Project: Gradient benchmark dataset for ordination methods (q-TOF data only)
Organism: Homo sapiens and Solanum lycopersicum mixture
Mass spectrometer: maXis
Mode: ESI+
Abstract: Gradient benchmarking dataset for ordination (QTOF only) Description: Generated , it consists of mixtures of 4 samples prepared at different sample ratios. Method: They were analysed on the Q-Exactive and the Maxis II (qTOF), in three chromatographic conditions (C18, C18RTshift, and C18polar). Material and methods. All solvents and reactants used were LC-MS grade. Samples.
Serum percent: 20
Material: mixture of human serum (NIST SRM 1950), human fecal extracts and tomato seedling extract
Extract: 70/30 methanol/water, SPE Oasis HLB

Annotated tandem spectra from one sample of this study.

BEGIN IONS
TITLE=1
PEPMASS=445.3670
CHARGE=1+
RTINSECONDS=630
137.096 6 C9H13O+
165.090 100 C10H13O2+
166.095 10
177.090 7 C11H13O2+
203.106 17 C13H15O2+
END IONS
Tentative composition C29H49O3+. Likely class: Prenol lipids. (p = 0.86)

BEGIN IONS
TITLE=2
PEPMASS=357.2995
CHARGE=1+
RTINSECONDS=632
81.069 19 C6H9+
93.069 27 C7H9+
95.086 100 C7H11+
96.090 15
107.085 17 C8H11+
109.099 61
121.102 21 C9H13+
123.119 25
135.117 44 C10H15+
137.133 16 C10H17+
END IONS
Ion C21H41O4+, likely [M+H]+ of C21H40O4; structure open. (p = 0.96)

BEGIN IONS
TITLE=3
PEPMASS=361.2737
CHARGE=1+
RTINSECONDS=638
91.055 14 C7H7+
95.050 100 C6H7O+
95.086 11 C7H11+
107.049 28 C7H7O+
107.086 10 C8H11+
109.101 11 C8H13+
121.065 10 C8H9O+
131.085 15 C10H11+
185.130 10
205.157 9 C14H21O+
END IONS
Ion formula C23H37O3+; adduct and structure open. (p = 0.99)
